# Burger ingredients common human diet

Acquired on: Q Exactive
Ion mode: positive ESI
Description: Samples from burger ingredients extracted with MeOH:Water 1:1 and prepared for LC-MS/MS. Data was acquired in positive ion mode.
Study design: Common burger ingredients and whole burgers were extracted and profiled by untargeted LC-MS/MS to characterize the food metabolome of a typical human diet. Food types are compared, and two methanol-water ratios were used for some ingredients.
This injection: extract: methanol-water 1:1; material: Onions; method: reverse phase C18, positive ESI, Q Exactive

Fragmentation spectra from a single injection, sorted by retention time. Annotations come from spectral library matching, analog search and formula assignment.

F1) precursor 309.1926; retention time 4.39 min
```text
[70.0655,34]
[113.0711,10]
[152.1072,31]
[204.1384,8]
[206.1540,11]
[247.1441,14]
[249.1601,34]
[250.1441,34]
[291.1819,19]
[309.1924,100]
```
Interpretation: Ion C15H25N4O3+, likely [M+H]+ of C15H24N4O3; structure open. Likely class: Carboxylic acids and derivatives.
Peak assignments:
- 70.0655 C4H8N+
- 113.0711 C5H9N2O+
- 152.1072 C9H14NO+
- 204.1384 C13H18NO+
- 206.1540 C13H20NO+
- 247.1441 C14H19N2O2+ (loss of CH6N2O)
- 249.1601 C14H21N2O2+ (loss of CH4N2O)
- 250.1441 C14H20NO3+ (loss of CH5N3)
- 291.1819 C15H23N4O2+ (loss of H2O)
- 309.1924 C15H25N4O3+ (precursor)

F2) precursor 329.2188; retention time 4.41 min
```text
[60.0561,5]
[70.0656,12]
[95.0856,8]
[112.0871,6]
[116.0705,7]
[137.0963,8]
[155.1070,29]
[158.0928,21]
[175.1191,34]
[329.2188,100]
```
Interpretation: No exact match. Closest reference: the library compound, CCCC=CC(=O)NC(CCCNC(=N)N)C(=O)O ([M+H]+ 271.1765), shifted by +58.0419 (+C3H6O). 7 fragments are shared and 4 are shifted. Likely C15H28N4O4, observed as [M+H]+. The formula is firmer than the structure.
Peak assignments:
- 70.0656 C4H8N+
- 112.0871 C5H10N3+
- 116.0705 C5H10NO2+
- 137.0963 C9H13O+
- 155.1070 C9H15O2+
- 158.0928 C6H12N3O2+
- 175.1191 C6H15N4O2+
- 329.2188 C15H29N4O4+ (precursor)

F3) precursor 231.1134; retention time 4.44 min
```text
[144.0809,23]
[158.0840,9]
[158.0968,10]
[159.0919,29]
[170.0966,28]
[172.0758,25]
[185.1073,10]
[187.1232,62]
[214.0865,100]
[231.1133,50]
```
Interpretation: Ion C13H15N2O2+, likely [M+H]+ of C13H14N2O2; structure open.
Peak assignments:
- 144.0809 C10H10N+ (loss of C3H5NO2)
- 158.0968 C11H12N+ (loss of C2H3NO2)
- 159.0919 C10H11N2+ (loss of C3H4O2)
- 170.0966 C12H12N+ (loss of CH3NO2)
- 172.0758 C11H10NO+ (loss of C2H5NO)
- 185.1073 C12H13N2+ (loss of CH2O2)
- 187.1232 C12H15N2+ (loss of CO2)
- 214.0865 C13H12NO2+ (loss of NH3)
- 231.1133 C13H15N2O2+ (precursor)

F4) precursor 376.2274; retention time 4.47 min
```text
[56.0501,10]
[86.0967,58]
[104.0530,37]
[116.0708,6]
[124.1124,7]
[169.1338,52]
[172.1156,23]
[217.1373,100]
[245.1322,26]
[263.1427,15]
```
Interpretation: Best formula C17H33N3O4S as [M+H]+; not identified further.
Peak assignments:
- 56.0501 C3H6N+
- 86.0967 C5H12N+
- 104.0530 C4H10NS+
- 116.0708 C5H10NO2+
- 124.1124 C8H14N+
- 169.1338 C9H17N2O+
- 172.1156 C9H18NS+
- 217.1373 C10H21N2OS+
- 245.1322 C11H21N2O2S+
- 263.1427 C11H23N2O3S+

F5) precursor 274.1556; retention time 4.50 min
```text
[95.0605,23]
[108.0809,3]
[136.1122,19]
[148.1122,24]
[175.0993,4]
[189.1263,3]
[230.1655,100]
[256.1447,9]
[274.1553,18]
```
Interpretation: The ion is C15H20N3O2+.
Peak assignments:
- 95.0605 C5H7N2+
- 136.1122 C9H14N+
- 148.1122 C10H14N+
- 230.1655 C14H20N3+ (loss of CO2)
- 256.1447 C15H18N3O+ (loss of H2O)
- 274.1553 C15H20N3O2+ (precursor)

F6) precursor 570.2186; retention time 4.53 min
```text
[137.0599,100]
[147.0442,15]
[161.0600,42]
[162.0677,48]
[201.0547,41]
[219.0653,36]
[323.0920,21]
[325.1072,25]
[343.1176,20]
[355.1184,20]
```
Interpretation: The ion is C26H36NO13+.
Peak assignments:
- 137.0599 C8H9O2+
- 147.0442 C9H7O2+
- 161.0600 C10H9O2+
- 162.0677 C10H10O2+•
- 201.0547 C12H9O3+
- 219.0653 C12H11O4+
- 343.1176 C19H19O6+

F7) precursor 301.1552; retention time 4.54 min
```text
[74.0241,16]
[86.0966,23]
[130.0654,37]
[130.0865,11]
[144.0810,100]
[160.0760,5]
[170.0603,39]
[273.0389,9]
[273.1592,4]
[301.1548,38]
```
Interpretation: The ion is C17H21N2O3+.
Peak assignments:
- 74.0241 C2H4NO2+
- 86.0966 C5H12N+
- 130.0654 C9H8N+
- 130.0865 C6H12NO2+
- 144.0810 C10H10N+
- 160.0760 C10H10NO+
- 170.0603 C11H8NO+
- 273.1592 C16H21N2O2+ (loss of CO)
- 301.1548 C17H21N2O3+ (precursor)

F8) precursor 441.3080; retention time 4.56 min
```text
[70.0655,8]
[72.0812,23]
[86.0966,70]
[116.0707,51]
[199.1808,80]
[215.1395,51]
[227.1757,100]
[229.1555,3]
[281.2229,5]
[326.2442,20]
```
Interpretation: Ion C22H41N4O5+, likely [M+H]+ of C22H40N4O5; structure open.
Peak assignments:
- 70.0655 C4H8N+
- 72.0812 C4H10N+
- 86.0966 C5H12N+
- 116.0707 C5H10NO2+
- 199.1808 C11H23N2O+
- 215.1395 C10H19N2O3+
- 227.1757 C12H23N2O2+
- 281.2229 C16H29N2O2+
- 326.2442 C17H32N3O3+

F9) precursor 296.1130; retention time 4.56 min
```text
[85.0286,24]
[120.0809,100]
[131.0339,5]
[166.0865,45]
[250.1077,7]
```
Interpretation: Ion C14H18NO6+, likely [M+H]+ of C14H17NO6; structure open.
Peak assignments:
- 85.0286 C4H5O2+
- 120.0809 C8H10N+
- 131.0339 C5H7O4+
- 166.0865 C9H12NO2+
- 250.1077 C13H16NO4+ (loss of CH2O2)
Candidates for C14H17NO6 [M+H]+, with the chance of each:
- O=C(CCC(O)C(=O)O)NC(Cc1ccccc1)C(=O)O (in silico): 0.20
- 2-[[(1R)-1-carboxy-2-phenylethyl]amino]pentanedioic acid, O=C(O)CCC(NC(Cc1ccccc1)C(=O)O)C(=O)O: 0.03
- not listed: 0.77

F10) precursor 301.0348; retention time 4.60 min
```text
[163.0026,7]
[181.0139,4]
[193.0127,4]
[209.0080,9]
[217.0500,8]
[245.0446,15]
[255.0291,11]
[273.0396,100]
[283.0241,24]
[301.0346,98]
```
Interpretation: The ion is C15H9O7+.
Peak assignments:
- 209.0080 C9H5O6+ (loss of C6H4O)
- 217.0500 C12H9O4+ (loss of C3O3)
- 245.0446 C13H9O5+ (loss of C2O2)
- 273.0396 C14H9O6+ (loss of CO)
- 301.0346 C15H9O7+ (precursor)

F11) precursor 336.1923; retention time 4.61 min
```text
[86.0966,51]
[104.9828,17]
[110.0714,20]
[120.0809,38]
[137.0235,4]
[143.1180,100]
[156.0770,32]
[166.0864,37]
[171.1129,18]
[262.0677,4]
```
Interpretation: Ion C17H26N3O4+, likely [M+H]+ of C17H25N3O4; structure open.
Peak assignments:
- 86.0966 C5H12N+
- 110.0714 C5H8N3+
- 120.0809 C8H10N+
- 143.1180 C7H15N2O+
- 156.0770 C6H10N3O2+
- 166.0864 C9H12NO2+
- 171.1129 C8H15N2O2+
Candidates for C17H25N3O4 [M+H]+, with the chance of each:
- Gly-Leu-Phe, CC(C)CC(NC(=O)CN)C(=O)NC(Cc1ccccc1)C(=O)O: 0.20
- Leu-Gly-Phe, CC(C)CC(N)C(=O)NCC(=O)NC(Cc1ccccc1)C(=O)O: 0.05
- Val-Ala-Phe, CC(NC(=O)C(N)C(C)C)C(=O)NC(Cc1ccccc1)C(=O)O: 0.04
- not listed: 0.71

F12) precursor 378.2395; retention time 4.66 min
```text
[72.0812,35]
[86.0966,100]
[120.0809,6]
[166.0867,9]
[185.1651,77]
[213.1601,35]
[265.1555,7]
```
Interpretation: Ion C20H32N3O4+, likely [M+H]+ of C20H31N3O4; structure open.
Peak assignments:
- 72.0812 C4H10N+
- 86.0966 C5H12N+
- 120.0809 C8H10N+
- 166.0867 C9H12NO2+
- 185.1651 C10H21N2O+
- 213.1601 C11H21N2O2+
- 265.1555 C14H21N2O3+
Candidates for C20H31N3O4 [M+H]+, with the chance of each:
- Ile-Val-Phe, CCC(C)C(N)C(=O)NC(C(=O)NC(Cc1ccccc1)C(=O)O)C(C)C: 0.44
- Leu-Val-Phe, CC(C)CC(N)C(=O)NC(C(=O)NC(Cc1ccccc1)C(=O)O)C(C)C: 0.04
- Val-Ile-Phe, CCC(C)C(NC(=O)C(N)C(C)C)C(=O)NC(Cc1ccccc1)C(=O)O: 0.03
- not listed: 0.49

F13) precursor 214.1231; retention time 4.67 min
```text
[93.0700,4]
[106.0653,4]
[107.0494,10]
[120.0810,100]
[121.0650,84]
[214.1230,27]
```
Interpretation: The ion is C14H16NO+.
Peak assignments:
- 93.0700 C7H9+
- 106.0653 C7H8N+
- 107.0494 C7H7O+
- 120.0810 C8H10N+ (loss of C6H6O)
- 121.0650 C8H9O+ (loss of C6H7N)
- 214.1230 C14H16NO+ (precursor)

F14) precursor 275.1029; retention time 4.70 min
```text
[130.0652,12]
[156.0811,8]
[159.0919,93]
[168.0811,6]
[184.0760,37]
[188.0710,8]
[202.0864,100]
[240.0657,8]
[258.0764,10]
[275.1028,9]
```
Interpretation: Level 4: C14H14N2O4 | [M+H]+.
Peak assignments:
- 130.0652 C9H8N+
- 156.0811 C11H10N+
- 159.0919 C10H11N2+
- 168.0811 C12H10N+
- 184.0760 C12H10NO+ (loss of C2H5NO3)
- 188.0710 C11H10NO2+ (loss of C3H5NO2)
- 202.0864 C12H12NO2+ (loss of C2H3NO2)
- 240.0657 C14H10NO3+ (loss of H2O + NH3)
- 258.0764 C14H12NO4+ (loss of NH3)
- 275.1028 C14H15N2O4+ (precursor)

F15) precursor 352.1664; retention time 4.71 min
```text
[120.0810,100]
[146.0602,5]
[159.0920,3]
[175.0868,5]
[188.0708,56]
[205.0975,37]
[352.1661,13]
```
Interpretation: Level 2: H-phe-trp-oh | C20H21N3O3 | [M+H]+ | NC(Cc1ccccc1)C(=O)NC(Cc1c[nH]c2ccccc12)C(=O)O.
Peak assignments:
- 120.0810 C8H10N+ phenylalanine immonium
- 146.0602 C9H8NO+
- 159.0920 C10H11N2+ tryptophan immonium
- 175.0868 C10H11N2O+
- 188.0708 C11H10NO2+
- 205.0975 C11H13N2O2+
- 352.1661 C20H22N3O3+ (precursor)

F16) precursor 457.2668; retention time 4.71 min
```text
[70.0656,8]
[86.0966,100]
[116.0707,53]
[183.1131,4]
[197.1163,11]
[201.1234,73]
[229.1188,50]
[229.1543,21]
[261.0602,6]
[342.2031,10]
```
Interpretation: Ion C21H37N4O7+, likely [M+H]+ of C21H36N4O7; structure open.
Peak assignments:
- 70.0656 C4H8N+
- 86.0966 C5H12N+
- 116.0707 C5H10NO2+
- 183.1131 C9H15N2O2+
- 197.1163 C9H15N3O2+•
- 201.1234 C9H17N2O3+
- 229.1188 C10H17N2O4+
- 229.1543 C11H21N2O3+
- 342.2031 C16H28N3O5+

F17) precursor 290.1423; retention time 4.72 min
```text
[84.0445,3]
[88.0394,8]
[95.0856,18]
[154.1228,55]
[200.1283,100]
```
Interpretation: Level 4: C13H23NO4S | [M+H]+.
Peak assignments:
- 88.0394 C3H6NO2+
- 95.0856 C7H11+
- 154.1228 C9H16NO+
- 200.1283 C10H18NO3+ (loss of C3H6OS)

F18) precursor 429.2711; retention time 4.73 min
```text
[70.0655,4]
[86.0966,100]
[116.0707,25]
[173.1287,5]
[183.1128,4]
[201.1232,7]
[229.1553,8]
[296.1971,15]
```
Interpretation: Ion C20H37N4O6+, likely [M+H]+ of C20H36N4O6; structure open.
Peak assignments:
- 86.0966 C5H12N+
- 116.0707 C5H10NO2+
- 173.1287 C8H17N2O2+
- 183.1128 C9H15N2O2+
- 201.1232 C9H17N2O3+
- 229.1553 C11H21N2O3+
- 296.1971 C15H26N3O3+

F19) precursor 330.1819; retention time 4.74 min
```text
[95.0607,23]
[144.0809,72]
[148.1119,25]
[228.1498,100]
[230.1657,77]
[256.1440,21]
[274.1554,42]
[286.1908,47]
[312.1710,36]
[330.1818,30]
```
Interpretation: Ion C18H24N3O3+, likely [M+H]+ of C18H23N3O3; structure open.
Peak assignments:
- 95.0607 C5H7N2+
- 144.0809 C10H10N+
- 148.1119 C10H14N+
- 228.1498 C14H18N3+
- 230.1657 C14H20N3+
- 256.1440 C15H18N3O+ (loss of C3H6O2)
- 274.1554 C15H20N3O2+ (loss of C3H4O)
- 286.1908 C17H24N3O+ (loss of CO2)
- 312.1710 C18H22N3O2+ (loss of H2O)
- 330.1818 C18H24N3O3+ (precursor)

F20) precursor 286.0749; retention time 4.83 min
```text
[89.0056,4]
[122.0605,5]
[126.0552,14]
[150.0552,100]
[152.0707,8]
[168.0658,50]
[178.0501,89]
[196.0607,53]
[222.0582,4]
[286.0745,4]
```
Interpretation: Ion C12H16NO5S+, likely [M+H]+ of C12H15NO5S; structure open. Likely class: Carboxylic acids and derivatives.
Peak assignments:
- 89.0056 C3H5OS+
- 122.0605 C7H8NO+
- 126.0552 C6H8NO2+
- 150.0552 C8H8NO2+
- 152.0707 C8H10NO2+
- 168.0658 C8H10NO3+
- 178.0501 C9H8NO3+
- 196.0607 C9H10NO4+ (loss of C3H6OS)
- 222.0582 C11H12NO2S+ (loss of CH2O2 + H2O)
- 286.0745 C12H16NO5S+ (precursor)

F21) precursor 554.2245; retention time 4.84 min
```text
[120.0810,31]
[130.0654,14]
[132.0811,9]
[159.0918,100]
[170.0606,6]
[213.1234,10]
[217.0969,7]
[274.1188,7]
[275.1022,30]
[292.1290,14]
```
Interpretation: Ion C27H32N5O8+, likely [M+H]+ of C27H31N5O8; structure open.
Peak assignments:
- 120.0810 C8H10N+
- 130.0654 C9H8N+
- 132.0811 C9H10N+
- 159.0918 C10H11N2+
- 170.0606 C11H8NO+
- 213.1234 C10H17N2O3+
- 217.0969 C12H13N2O2+
- 274.1188 C14H16N3O3+
- 275.1022 C14H15N2O4+
- 292.1290 C14H18N3O4+
Candidates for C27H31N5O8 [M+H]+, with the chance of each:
- NC(Cc1ccccc1)C(=O)NC(CC(=O)O)C(=O)NC(Cc1c[nH]c2ccccc12)C(=O)NC(CO)C(=O)O (in silico): 0.12
- NC(CC(=O)O)C(=O)NC(Cc1ccccc1)C(=O)NC(Cc1c[nH]c2ccccc12)C(=O)NC(CO)C(=O)O (in silico): 0.05
- not listed: 0.83

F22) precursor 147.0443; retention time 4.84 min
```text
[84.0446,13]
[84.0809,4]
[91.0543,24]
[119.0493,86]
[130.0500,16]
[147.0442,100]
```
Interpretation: The ion is C9H7O2+.
Peak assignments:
- 91.0543 C7H7+ (loss of C2O2)
- 119.0493 C8H7O+ (loss of CO)
- 147.0442 C9H7O2+ (precursor)

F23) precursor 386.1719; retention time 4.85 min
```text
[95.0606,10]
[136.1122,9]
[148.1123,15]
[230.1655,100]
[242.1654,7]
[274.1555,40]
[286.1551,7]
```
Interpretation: Ion C20H24N3O5+; neutral C20H23N3O5, RDBE 11; structure open.
Peak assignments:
- 95.0606 C5H7N2+
- 136.1122 C9H14N+
- 148.1123 C10H14N+
- 230.1655 C14H20N3+
- 242.1654 C15H20N3+
- 274.1555 C15H20N3O2+
- 286.1551 C16H20N3O2+

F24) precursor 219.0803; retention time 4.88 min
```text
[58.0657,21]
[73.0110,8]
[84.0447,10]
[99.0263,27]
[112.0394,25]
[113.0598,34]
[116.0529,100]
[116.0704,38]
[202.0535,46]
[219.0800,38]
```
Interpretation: The ion is C8H15N2O3S+. Likely class: Carboxylic acids and derivatives.
Peak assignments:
- 58.0657 C3H8N+
- 73.0110 C3H5S+
- 84.0447 C4H6NO+
- 99.0263 C5H7S+
- 112.0394 C5H6NO2+
- 113.0598 C6H9O2+
- 116.0529 C5H10NS+
- 116.0704 C5H10NO2+
- 202.0535 C8H12NO3S+ (loss of NH3)
- 219.0800 C8H15N2O3S+ (precursor)

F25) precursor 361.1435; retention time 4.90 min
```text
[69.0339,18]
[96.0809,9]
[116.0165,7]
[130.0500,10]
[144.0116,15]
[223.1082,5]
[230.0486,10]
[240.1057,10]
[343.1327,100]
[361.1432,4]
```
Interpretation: Ion C15H25N2O6S+, likely [M+H]+ of C15H24N2O6S; structure open.
Peak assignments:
- 69.0339 C4H5O+
- 96.0809 C6H10N+
- 116.0165 C4H6NOS+
- 130.0500 C5H8NO3+
- 144.0116 C5H6NO2S+
- 223.1082 C11H15N2O3+
- 230.0486 C9H12NO4S+
- 240.1057 C12H18NO2S+
- 343.1327 C15H23N2O5S+ (loss of H2O)
- 361.1432 C15H25N2O6S+ (precursor)

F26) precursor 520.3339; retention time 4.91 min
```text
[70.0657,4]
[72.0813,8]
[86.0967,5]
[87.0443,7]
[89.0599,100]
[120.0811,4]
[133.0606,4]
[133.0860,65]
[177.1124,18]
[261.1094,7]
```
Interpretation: The ion is C22H50NO12+.
Peak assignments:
- 87.0443 C4H7O2+
- 89.0599 C4H9O2+
- 133.0860 C6H13O3+
- 177.1124 C8H17O4+

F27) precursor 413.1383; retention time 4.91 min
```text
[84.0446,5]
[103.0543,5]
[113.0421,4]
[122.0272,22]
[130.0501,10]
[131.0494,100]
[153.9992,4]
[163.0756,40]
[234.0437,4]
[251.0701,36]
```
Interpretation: C18H24N2O7S, [M+H]+, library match (level 2). SMILES COc1cc(C=CCNC(CCC(=O)NC(CS)C(=O)O)C(=O)O)ccc1O.
Peak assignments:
- 84.0446 C4H6NO+
- 103.0543 C8H7+
- 122.0272 C3H8NO2S+
- 130.0501 C5H8NO3+
- 131.0494 C9H7O+
- 163.0756 C10H11O2+
- 234.0437 C8H12NO5S+

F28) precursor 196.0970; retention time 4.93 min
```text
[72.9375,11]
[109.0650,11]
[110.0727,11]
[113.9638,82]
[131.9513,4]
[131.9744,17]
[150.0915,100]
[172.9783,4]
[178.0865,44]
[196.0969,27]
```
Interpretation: The ion is C10H14NO3+.
Peak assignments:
- 109.0650 C7H9O+ (loss of C3H5NO2)
- 150.0915 C9H12NO+ (loss of CH2O2)
- 178.0865 C10H12NO2+ (loss of H2O)
- 196.0969 C10H14NO3+ (precursor)

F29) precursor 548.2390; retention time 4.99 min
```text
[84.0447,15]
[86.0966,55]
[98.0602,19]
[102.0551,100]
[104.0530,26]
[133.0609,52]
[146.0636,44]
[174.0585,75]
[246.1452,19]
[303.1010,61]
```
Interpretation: Ion C22H38N5O9S+, likely [M+H]+ of C22H37N5O9S; structure open.
Peak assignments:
- 84.0447 C4H6NO+
- 86.0966 C5H12N+
- 98.0602 C5H8NO+
- 102.0551 C4H8NO2+
- 104.0530 C4H10NS+
- 133.0609 C4H9N2O3+
- 146.0636 C6H12NOS+
- 174.0585 C7H12NO2S+
- 246.1452 C10H20N3O4+
- 303.1010 C12H19N2O5S+
Candidates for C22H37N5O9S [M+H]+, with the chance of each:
- CSCCC(NC(C)=O)C(=O)NC(CCC(=O)O)C(=O)NC(CC(C)C)C(=O)NC(CC(N)=O)C(=O)O (in silico): 0.12
- CCC(C)C(NC(=O)C(CCC(=O)O)NC(=O)C(CCSC)NC(C)=O)C(=O)NC(CC(N)=O)C(=O)O (in silico): 0.07
- not listed: 0.81

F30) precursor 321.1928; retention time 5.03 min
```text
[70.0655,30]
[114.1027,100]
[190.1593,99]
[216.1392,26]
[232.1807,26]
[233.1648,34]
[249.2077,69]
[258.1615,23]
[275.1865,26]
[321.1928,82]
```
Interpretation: Ion formula probably C16H25N4O3+.
Peak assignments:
- 70.0655 C4H8N+
- 114.1027 C5H12N3+
- 190.1593 C13H20N+
- 216.1392 C14H18NO+
- 232.1807 C14H22N3+ (loss of C2H3NO3)
- 233.1648 C14H21N2O+ (loss of C2H4N2O2)
- 249.2077 C14H25N4+ (loss of C2O3)
- 275.1865 C15H23N4O+ (loss of CH2O2)
- 321.1928 C16H25N4O3+ (precursor)

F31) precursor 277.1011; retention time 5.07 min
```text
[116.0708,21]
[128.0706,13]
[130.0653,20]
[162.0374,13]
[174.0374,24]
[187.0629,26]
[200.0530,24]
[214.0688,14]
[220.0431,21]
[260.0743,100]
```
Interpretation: Ion C14H17N2O2S+, likely [M+H]+ of C14H16N2O2S; structure open.
Peak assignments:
- 116.0708 C5H10NO2+
- 128.0706 C6H10NO2+
- 130.0653 C9H8N+
- 162.0374 C9H8NS+
- 174.0374 C10H8NS+
- 187.0629 C11H9NO2+•
- 200.0530 C12H10NS+ (loss of C2H7NO2)
- 214.0688 C13H12NS+ (loss of CH5NO2)
- 220.0431 C11H10NO2S+ (loss of C3H7N)
- 260.0743 C14H14NO2S+ (loss of NH3)

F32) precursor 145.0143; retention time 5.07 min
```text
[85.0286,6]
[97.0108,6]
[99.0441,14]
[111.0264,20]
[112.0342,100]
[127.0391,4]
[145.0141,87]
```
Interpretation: Ion C6H9S2+, likely [M+H]+ of C6H8S2; structure open.
Peak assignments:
- 97.0108 C5H5S+ (loss of CH4S)
- 111.0264 C6H7S+ (loss of H2S)
- 145.0141 C6H9S2+ (precursor)

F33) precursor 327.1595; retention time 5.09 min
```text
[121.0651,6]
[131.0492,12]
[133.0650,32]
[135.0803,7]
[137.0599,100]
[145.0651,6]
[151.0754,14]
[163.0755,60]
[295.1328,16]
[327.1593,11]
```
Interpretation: The ion is C20H23O4+.
Peak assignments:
- 121.0651 C8H9O+
- 131.0492 C9H7O+
- 133.0650 C9H9O+
- 135.0803 C9H11O+
- 137.0599 C8H9O2+
- 145.0651 C10H9O+
- 151.0754 C9H11O2+
- 163.0755 C10H11O2+
- 295.1328 C19H19O3+ (loss of CH4O)
- 327.1593 C20H23O4+ (precursor)

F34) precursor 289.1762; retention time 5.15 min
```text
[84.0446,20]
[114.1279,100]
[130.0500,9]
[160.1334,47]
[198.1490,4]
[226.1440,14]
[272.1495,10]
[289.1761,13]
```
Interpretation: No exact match. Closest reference: gamma-Glutamylleucine, CC(C)CC(NC(=O)CCC(N)C(=O)O)C(=O)O ([M+H]+ 261.1445), shifted by +28.0313 (+C2H4). (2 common, 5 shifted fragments) So [M+H]+ of C13H24N2O5.
Peak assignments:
- 84.0446 C4H6NO+
- 114.1279 C7H16N+
- 130.0500 C5H8NO3+
- 160.1334 C8H18NO2+
- 198.1490 C11H20NO2+ (loss of C2H5NO3)
- 226.1440 C12H20NO3+ (loss of CH5NO2)
- 272.1495 C13H22NO5+ (loss of NH3)
- 289.1761 C13H25N2O5+ (precursor)

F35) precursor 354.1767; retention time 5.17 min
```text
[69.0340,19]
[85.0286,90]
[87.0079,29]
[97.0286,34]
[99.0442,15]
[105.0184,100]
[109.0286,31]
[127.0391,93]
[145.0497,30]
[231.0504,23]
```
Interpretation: Ion C14H28NO9+, likely [M+NH4]+ of C14H24O9; structure open.
Peak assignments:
- 69.0340 C4H5O+
- 85.0286 C4H5O2+
- 87.0079 C3H3O3+
- 97.0286 C5H5O2+
- 99.0442 C5H7O2+
- 105.0184 C3H5O4+
- 109.0286 C6H5O2+
- 127.0391 C6H7O3+
- 145.0497 C6H9O4+
Candidates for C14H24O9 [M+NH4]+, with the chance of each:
- CC(C)CCOC1OC(COC(=O)CC(=O)O)C(O)C(O)C1O (in silico): 0.07
- CCCCCOC1OC(COC(=O)CC(=O)O)C(O)C(O)C1O (in silico): 0.05
- not listed: 0.88

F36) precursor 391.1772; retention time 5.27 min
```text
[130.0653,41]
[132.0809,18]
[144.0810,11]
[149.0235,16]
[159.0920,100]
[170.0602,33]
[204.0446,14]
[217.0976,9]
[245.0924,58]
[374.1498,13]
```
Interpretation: Neutral formula C22H22N4O3 ([M+H]+); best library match H-trp-trp-oh, SMILES NC(Cc1c[nH]c2ccccc12)C(=O)NC(Cc1c[nH]c2ccccc12)C(=O)O.
Peak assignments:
- 130.0653 C9H8N+ indolylmethyl (quinolinium)
- 132.0809 C9H10N+
- 144.0810 C10H10N+
- 149.0235 C8H5O3+
- 159.0920 C10H11N2+ tryptophan immonium
- 170.0602 C11H8NO+
- 217.0976 C12H13N2O2+
- 245.0924 C13H13N2O3+
- 374.1498 C22H20N3O3+ (loss of NH3)

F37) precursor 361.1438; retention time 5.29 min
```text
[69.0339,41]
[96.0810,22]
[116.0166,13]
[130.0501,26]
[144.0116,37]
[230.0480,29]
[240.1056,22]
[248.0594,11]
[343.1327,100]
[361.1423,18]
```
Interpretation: Ion C15H25N2O6S+, likely [M+H]+ of C15H24N2O6S; structure open.
Peak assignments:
- 69.0339 C4H5O+
- 96.0810 C6H10N+
- 116.0166 C4H6NOS+
- 130.0501 C5H8NO3+
- 144.0116 C5H6NO2S+
- 230.0480 C9H12NO4S+
- 240.1056 C12H18NO2S+
- 248.0594 C9H14NO5S+
- 343.1327 C15H23N2O5S+ (loss of H2O)
- 361.1423 C15H25N2O6S+ (precursor)

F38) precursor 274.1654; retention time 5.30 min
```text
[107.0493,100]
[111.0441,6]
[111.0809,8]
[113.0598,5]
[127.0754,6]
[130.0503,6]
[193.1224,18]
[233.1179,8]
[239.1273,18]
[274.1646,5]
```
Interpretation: Ion C13H24NO5+, likely [M+NH4]+ of C13H20O5; structure open.
Peak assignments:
- 107.0493 C7H7O+
- 111.0441 C6H7O2+
- 111.0809 C7H11O+
- 113.0598 C6H9O2+
- 127.0754 C7H11O2+
- 193.1224 C12H17O2+ (loss of CH7NO3)
- 239.1273 C13H19O4+ (loss of H2O + NH3)
- 274.1646 C13H24NO5+ (precursor)
